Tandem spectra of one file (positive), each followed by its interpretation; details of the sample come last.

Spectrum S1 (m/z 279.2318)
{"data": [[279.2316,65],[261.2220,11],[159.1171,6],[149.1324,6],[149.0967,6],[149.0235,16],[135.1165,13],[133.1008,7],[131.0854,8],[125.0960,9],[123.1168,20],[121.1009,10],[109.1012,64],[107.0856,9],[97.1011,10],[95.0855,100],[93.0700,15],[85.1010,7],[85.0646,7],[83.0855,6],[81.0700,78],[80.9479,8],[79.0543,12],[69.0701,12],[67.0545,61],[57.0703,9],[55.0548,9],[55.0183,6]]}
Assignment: Ion formula C18H31O2+; adduct and structure open. Eluted at 6.8 min.
Peak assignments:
- m/z 279.2316 C18H31O2+ (precursor)
- m/z 261.2220 C18H29O+
- m/z 149.1324 C11H17+
- m/z 149.0967 C10H13O+
- m/z 135.1165 C10H15+
- m/z 133.1008 C10H13+
- m/z 131.0854 C10H11+
- m/z 125.0960 C8H13O+
- m/z 123.1168 C9H15+
- m/z 121.1009 C9H13+
- m/z 109.1012 C8H13+
- m/z 107.0856 C8H11+
- m/z 97.1011 C7H13+
- m/z 95.0855 C7H11+
- m/z 93.0700 C7H9+
- m/z 85.1010 C6H13+
- m/z 85.0646 C5H9O+
- m/z 83.0855 C6H11+
- m/z 81.0700 C6H9+
- m/z 79.0543 C6H7+
- m/z 69.0701 C5H9+
- m/z 67.0545 C5H7+
- m/z 57.0703 C4H9+
- m/z 55.0548 C4H7+
- m/z 55.0183 C3H3O+

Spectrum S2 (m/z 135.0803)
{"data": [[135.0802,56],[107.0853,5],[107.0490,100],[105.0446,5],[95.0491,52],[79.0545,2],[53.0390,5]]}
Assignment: Ion formula C9H11O+; adduct and structure open. Class: Phenol ethers. Eluted at 7.4 min.
Peak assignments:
- m/z 135.0802 C9H11O+ (precursor)
- m/z 107.0853 C8H11+
- m/z 107.0490 C7H7O+
- m/z 95.0491 C6H7O+
- m/z 53.0390 C4H5+

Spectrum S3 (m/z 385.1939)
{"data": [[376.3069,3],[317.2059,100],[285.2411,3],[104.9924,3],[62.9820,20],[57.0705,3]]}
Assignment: Not annotated. Eluted at 7.2 min.

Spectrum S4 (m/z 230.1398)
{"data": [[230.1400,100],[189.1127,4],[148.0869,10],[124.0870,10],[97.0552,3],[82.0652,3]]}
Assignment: Ion formula C12H16N5+; adduct and structure open. Eluted at 8.4 min.
Peak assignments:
- m/z 230.1400 C12H16N5+ (precursor)
- m/z 189.1127 C10H13N4+
- m/z 148.0869 C8H10N3+
- m/z 124.0870 C6H10N3+
- m/z 82.0652 C5H8N+

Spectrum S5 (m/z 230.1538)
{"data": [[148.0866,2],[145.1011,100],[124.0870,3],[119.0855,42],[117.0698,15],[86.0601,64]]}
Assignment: Ion formula C15H20NO+; adduct and structure open. Eluted at 7.4 min.
Peak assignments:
- m/z 145.1011 C11H13+
- m/z 119.0855 C9H11+
- m/z 117.0698 C9H9+
- m/z 86.0601 C4H8NO+

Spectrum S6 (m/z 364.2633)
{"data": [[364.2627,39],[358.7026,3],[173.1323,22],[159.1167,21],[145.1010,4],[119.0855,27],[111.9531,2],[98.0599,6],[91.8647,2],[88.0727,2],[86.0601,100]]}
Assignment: Ion formula C25H34NO+; adduct and structure open. Eluted at 7.3 min.
Peak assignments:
- m/z 364.2627 C25H34NO+ (precursor)
- m/z 173.1323 C13H17+
- m/z 159.1167 C12H15+
- m/z 145.1010 C11H13+
- m/z 119.0855 C9H11+
- m/z 98.0599 C5H8NO+
- m/z 86.0601 C4H8NO+

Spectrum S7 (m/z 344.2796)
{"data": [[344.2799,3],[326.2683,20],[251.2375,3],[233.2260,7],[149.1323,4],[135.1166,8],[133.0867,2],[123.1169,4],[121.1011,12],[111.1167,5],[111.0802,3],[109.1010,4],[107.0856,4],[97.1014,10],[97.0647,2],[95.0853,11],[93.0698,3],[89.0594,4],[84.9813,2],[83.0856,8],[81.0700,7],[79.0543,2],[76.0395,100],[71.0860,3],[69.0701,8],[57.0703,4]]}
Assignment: Ion formula C19H38NO4+; adduct and structure open. Class: Carboxylic acids and derivatives. Eluted at 6.8 min.
Peak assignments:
- m/z 344.2799 C19H38NO4+ (precursor)
- m/z 326.2683 C19H36NO3+
- m/z 233.2260 C17H29+
- m/z 135.1166 C10H15+
- m/z 123.1169 C9H15+
- m/z 121.1011 C9H13+
- m/z 111.1167 C8H15+
- m/z 107.0856 C8H11+
- m/z 97.1014 C7H13+
- m/z 95.0853 C7H11+
- m/z 83.0856 C6H11+
- m/z 81.0700 C6H9+
- m/z 76.0395 C2H6NO2+
- m/z 69.0701 C5H9+
- m/z 57.0703 C4H9+

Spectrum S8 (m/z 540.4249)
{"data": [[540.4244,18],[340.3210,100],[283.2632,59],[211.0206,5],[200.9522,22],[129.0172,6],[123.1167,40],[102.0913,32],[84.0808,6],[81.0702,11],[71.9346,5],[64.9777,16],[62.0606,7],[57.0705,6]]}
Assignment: Ion C31H58NO6+, likely [M+H]+ of C31H57NO6; structure open. Class: Fatty Acyls. Eluted at 7.4 min.
Structure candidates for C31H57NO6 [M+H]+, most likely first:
- 23% CCCCCCCCCCCCCCCC(=O)OCCN1C(C)(C)CC(OC(=O)CCC(=O)O)CC1(C)C (in silico)
- 77% none of these
Peak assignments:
- m/z 540.4244 C31H58NO6+ (precursor)
- m/z 340.3210 C21H42NO2+
- m/z 283.2632 C18H35O2+
- m/z 129.0172 C5H5O4+
- m/z 123.1167 C9H15+
- m/z 102.0913 C5H12NO+
- m/z 84.0808 C5H10N+
- m/z 81.0702 C6H9+
- m/z 62.0606 C2H8NO+
- m/z 57.0705 C4H9+

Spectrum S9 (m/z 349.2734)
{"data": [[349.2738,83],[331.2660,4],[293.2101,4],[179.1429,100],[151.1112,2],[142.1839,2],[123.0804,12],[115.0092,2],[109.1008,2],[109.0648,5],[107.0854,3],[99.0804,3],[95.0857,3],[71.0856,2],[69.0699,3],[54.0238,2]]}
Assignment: Ion formula C22H37O3+; adduct and structure open. Eluted at 8.0 min.
Peak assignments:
- m/z 349.2738 C22H37O3+ (precursor)
- m/z 293.2101 C18H29O3+
- m/z 179.1429 C12H19O+
- m/z 123.0804 C8H11O+
- m/z 109.0648 C7H9O+

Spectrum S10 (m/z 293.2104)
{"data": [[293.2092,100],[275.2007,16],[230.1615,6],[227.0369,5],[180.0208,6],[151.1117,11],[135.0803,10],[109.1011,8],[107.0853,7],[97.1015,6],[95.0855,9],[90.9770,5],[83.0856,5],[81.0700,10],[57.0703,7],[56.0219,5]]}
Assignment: Unknown. Eluted at 6.8 min.

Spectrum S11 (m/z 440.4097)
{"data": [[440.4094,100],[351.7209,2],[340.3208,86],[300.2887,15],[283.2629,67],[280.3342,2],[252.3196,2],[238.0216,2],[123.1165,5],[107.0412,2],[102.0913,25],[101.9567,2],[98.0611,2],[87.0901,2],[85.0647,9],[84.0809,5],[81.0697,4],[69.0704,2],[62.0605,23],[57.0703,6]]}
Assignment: Ion C27H54NO3+, likely [M+H]+ of C27H53NO3; structure open. Eluted at 7.3 min.
Structure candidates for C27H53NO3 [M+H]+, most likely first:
- 20% CCCCCCCCCCCCCCCC(=O)OCCN1C(C)(C)CC(O)CC1(C)C (in silico)
- 80% none of these
Peak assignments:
- m/z 440.4094 C27H54NO3+ (precursor)
- m/z 340.3208 C21H42NO2+
- m/z 300.2887 C18H38NO2+
- m/z 283.2629 C18H35O2+
- m/z 123.1165 C9H15+
- m/z 102.0913 C5H12NO+
- m/z 85.0647 C5H9O+
- m/z 84.0809 C5H10N+
- m/z 81.0697 C6H9+
- m/z 62.0605 C2H8NO+
- m/z 57.0703 C4H9+

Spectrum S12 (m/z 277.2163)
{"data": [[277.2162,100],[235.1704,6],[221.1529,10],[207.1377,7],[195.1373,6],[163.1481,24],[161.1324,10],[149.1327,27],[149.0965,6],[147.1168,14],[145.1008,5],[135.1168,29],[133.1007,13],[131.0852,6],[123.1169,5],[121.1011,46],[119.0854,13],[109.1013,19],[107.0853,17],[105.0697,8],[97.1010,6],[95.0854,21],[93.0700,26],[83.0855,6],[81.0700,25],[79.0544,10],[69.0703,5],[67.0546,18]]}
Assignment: Ion formula C18H29O2+; adduct and structure open. Eluted at 7.1 min.
Peak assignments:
- m/z 277.2162 C18H29O2+ (precursor)
- m/z 221.1529 C14H21O2+
- m/z 207.1377 C13H19O2+
- m/z 195.1373 C12H19O2+
- m/z 163.1481 C12H19+
- m/z 161.1324 C12H17+
- m/z 149.1327 C11H17+
- m/z 149.0965 C10H13O+
- m/z 147.1168 C11H15+
- m/z 145.1008 C11H13+
- m/z 135.1168 C10H15+
- m/z 133.1007 C10H13+
- m/z 131.0852 C10H11+
- m/z 123.1169 C9H15+
- m/z 121.1011 C9H13+
- m/z 119.0854 C9H11+
- m/z 109.1013 C8H13+
- m/z 107.0853 C8H11+
- m/z 105.0697 C8H9+
- m/z 97.1010 C7H13+
- m/z 95.0854 C7H11+
- m/z 93.0700 C7H9+
- m/z 83.0855 C6H11+
- m/z 81.0700 C6H9+
- m/z 79.0544 C6H7+
- m/z 69.0703 C5H9+
- m/z 67.0546 C5H7+

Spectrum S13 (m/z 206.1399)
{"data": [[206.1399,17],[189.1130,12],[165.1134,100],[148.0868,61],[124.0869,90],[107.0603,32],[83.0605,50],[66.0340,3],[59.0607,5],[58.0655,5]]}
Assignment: Ion formula C10H16N5+; adduct and structure open. Eluted at 11.8 min.
Peak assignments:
- m/z 206.1399 C10H16N5+ (precursor)
- m/z 189.1130 C10H13N4+
- m/z 165.1134 C8H13N4+
- m/z 148.0868 C8H10N3+
- m/z 124.0869 C6H10N3+
- m/z 107.0603 C6H7N2+
- m/z 83.0605 C4H7N2+
- m/z 59.0607 C2H7N2+
- m/z 58.0655 C3H8N+

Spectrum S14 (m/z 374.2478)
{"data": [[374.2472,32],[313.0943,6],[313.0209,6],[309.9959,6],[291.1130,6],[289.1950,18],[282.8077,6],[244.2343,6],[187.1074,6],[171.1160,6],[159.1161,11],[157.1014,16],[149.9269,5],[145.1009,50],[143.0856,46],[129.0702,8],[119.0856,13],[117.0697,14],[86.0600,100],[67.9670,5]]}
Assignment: Ion formula C26H32NO+; adduct and structure open. Eluted at 7.1 min.
Peak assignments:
- m/z 374.2472 C26H32NO+ (precursor)
- m/z 289.1950 C22H25+
- m/z 171.1160 C13H15+
- m/z 159.1161 C12H15+
- m/z 157.1014 C12H13+
- m/z 145.1009 C11H13+
- m/z 143.0856 C11H11+
- m/z 129.0702 C10H9+
- m/z 119.0856 C9H11+
- m/z 117.0697 C9H9+
- m/z 86.0600 C4H8NO+

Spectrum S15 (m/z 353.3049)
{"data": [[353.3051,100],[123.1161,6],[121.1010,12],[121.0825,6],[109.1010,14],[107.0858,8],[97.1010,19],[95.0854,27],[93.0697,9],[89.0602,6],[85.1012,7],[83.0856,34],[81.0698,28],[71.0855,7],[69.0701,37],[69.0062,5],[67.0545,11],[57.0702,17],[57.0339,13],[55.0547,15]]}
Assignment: Ion formula C22H41O3+; adduct and structure open. Class: Glycerolipids. Eluted at 6.9 min.
Peak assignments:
- m/z 353.3051 C22H41O3+ (precursor)
- m/z 123.1161 C9H15+
- m/z 121.1010 C9H13+
- m/z 109.1010 C8H13+
- m/z 107.0858 C8H11+
- m/z 97.1010 C7H13+
- m/z 95.0854 C7H11+
- m/z 93.0697 C7H9+
- m/z 85.1012 C6H13+
- m/z 83.0856 C6H11+
- m/z 81.0698 C6H9+
- m/z 71.0855 C5H11+
- m/z 69.0701 C5H9+
- m/z 67.0545 C5H7+
- m/z 57.0702 C4H9+
- m/z 57.0339 C3H5O+
- m/z 55.0547 C4H7+

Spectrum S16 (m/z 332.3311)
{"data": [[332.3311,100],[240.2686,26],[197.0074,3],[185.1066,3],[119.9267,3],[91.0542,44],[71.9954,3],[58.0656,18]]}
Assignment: Ion formula C23H42N+; adduct and structure open. Class: Benzene and substituted derivatives. Eluted at 7.1 min.
Peak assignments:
- m/z 332.3311 C23H42N+ (precursor)
- m/z 240.2686 C16H34N+
- m/z 91.0542 C7H7+
- m/z 58.0656 C3H8N+

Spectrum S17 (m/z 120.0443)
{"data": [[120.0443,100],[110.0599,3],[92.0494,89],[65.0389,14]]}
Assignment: [M+H-H2O]+ of C7H7NO2: 2-Aminobenzoic acid, Nc1ccccc1C(=O)O. Eluted at 7.8 min.
Structure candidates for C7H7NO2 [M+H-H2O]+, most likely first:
- 94% 2-Aminobenzoic acid, Nc1ccccc1C(=O)O
- 6% none of these
Peak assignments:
- m/z 120.0443 C7H6NO+ (precursor)
- m/z 92.0494 C6H6N+
- m/z 65.0389 C5H5+

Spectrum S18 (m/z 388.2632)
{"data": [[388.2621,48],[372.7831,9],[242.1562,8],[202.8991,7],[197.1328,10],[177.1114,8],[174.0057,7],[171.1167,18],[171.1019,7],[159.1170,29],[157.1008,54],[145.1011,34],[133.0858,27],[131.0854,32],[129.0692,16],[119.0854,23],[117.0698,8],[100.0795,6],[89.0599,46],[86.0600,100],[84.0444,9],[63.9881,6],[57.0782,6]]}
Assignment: Ion formula C27H34NO+; adduct and structure open. Eluted at 7.4 min.
Peak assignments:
- m/z 388.2621 C27H34NO+ (precursor)
- m/z 197.1328 C15H17+
- m/z 171.1167 C13H15+
- m/z 159.1170 C12H15+
- m/z 157.1008 C12H13+
- m/z 145.1011 C11H13+
- m/z 131.0854 C10H11+
- m/z 129.0692 C10H9+
- m/z 119.0854 C9H11+
- m/z 117.0698 C9H9+
- m/z 86.0600 C4H8NO+
- m/z 84.0444 C4H6NO+

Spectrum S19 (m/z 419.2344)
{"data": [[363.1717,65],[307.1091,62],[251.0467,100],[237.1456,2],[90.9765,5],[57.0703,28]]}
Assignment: Ion formula C24H36O4P+; adduct and structure open. Class: Organic phosphoric acids and derivatives. May be an in-source fragment. Eluted at 7.5 min.
Peak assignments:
- m/z 363.1717 C20H28O4P+
- m/z 307.1091 C16H20O4P+
- m/z 251.0467 C12H12O4P+
- m/z 57.0703 C4H9+

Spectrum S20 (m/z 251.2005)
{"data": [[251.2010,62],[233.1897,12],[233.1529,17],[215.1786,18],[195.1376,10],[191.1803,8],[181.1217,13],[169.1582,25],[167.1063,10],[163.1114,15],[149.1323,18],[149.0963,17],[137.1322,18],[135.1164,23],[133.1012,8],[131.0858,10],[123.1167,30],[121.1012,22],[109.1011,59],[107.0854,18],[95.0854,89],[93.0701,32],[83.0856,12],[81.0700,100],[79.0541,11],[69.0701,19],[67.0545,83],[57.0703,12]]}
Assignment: Ion formula C16H27O2+; adduct and structure open. Eluted at 6.9 min.
Peak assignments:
- m/z 251.2010 C16H27O2+ (precursor)
- m/z 233.1897 C16H25O+
- m/z 215.1786 C16H23+
- m/z 195.1376 C12H19O2+
- m/z 191.1803 C14H23+
- m/z 181.1217 C11H17O2+
- m/z 169.1582 C11H21O+
- m/z 167.1063 C10H15O2+
- m/z 163.1114 C11H15O+
- m/z 149.1323 C11H17+
- m/z 149.0963 C10H13O+
- m/z 137.1322 C10H17+
- m/z 135.1164 C10H15+
- m/z 133.1012 C10H13+
- m/z 131.0858 C10H11+
- m/z 123.1167 C9H15+
- m/z 121.1012 C9H13+
- m/z 109.1011 C8H13+
- m/z 107.0854 C8H11+
- m/z 95.0854 C7H11+
- m/z 93.0701 C7H9+
- m/z 83.0856 C6H11+
- m/z 81.0700 C6H9+
- m/z 79.0541 C6H7+
- m/z 69.0701 C5H9+
- m/z 67.0545 C5H7+
- m/z 57.0703 C4H9+

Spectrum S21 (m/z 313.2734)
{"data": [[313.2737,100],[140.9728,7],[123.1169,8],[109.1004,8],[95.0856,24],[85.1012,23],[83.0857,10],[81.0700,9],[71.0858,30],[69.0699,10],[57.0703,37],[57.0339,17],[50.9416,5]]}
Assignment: Ion formula C19H37O3+; adduct and structure open. Class: Glycerolipids. Eluted at 7.8 min.
Peak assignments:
- m/z 313.2737 C19H37O3+ (precursor)
- m/z 123.1169 C9H15+
- m/z 109.1004 C8H13+
- m/z 95.0856 C7H11+
- m/z 85.1012 C6H13+
- m/z 83.0857 C6H11+
- m/z 81.0700 C6H9+
- m/z 71.0858 C5H11+
- m/z 69.0699 C5H9+
- m/z 57.0703 C4H9+
- m/z 57.0339 C3H5O+

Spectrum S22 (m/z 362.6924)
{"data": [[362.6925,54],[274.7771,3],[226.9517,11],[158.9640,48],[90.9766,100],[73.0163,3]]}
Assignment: Unassigned. Eluted at 11.7 min.

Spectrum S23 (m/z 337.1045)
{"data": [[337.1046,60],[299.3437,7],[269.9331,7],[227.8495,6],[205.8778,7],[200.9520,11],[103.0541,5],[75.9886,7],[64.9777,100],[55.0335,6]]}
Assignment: Unknown. Eluted at 7.8 min.

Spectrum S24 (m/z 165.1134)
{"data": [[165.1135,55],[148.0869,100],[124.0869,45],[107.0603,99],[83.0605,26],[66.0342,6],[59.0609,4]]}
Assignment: Ion formula C8H13N4+; adduct and structure open. Eluted at 11.8 min.
Peak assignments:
- m/z 165.1135 C8H13N4+ (precursor)
- m/z 148.0869 C8H10N3+
- m/z 124.0869 C6H10N3+
- m/z 107.0603 C6H7N2+
- m/z 83.0605 C4H7N2+
- m/z 66.0342 C4H4N+
- m/z 59.0609 C2H7N2+

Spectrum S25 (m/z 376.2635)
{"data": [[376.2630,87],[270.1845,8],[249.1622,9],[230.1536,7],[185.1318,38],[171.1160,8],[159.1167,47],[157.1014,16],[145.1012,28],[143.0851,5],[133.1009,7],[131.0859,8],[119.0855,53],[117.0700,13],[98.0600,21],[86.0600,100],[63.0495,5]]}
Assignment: Best ion formula, uncertain: C26H34NO+. Eluted at 7.3 min.
Peak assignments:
- m/z 376.2630 C26H34NO+ (precursor)
- m/z 270.1845 C18H24NO+
- m/z 230.1536 C15H20NO+
- m/z 185.1318 C14H17+
- m/z 171.1160 C13H15+
- m/z 159.1167 C12H15+
- m/z 157.1014 C12H13+
- m/z 145.1012 C11H13+
- m/z 143.0851 C11H11+
- m/z 133.1009 C10H13+
- m/z 131.0859 C10H11+
- m/z 119.0855 C9H11+
- m/z 117.0700 C9H9+
- m/z 98.0600 C5H8NO+
- m/z 86.0600 C4H8NO+

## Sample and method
Source given for the study: environmental samples
Instrument: Q Exactive
This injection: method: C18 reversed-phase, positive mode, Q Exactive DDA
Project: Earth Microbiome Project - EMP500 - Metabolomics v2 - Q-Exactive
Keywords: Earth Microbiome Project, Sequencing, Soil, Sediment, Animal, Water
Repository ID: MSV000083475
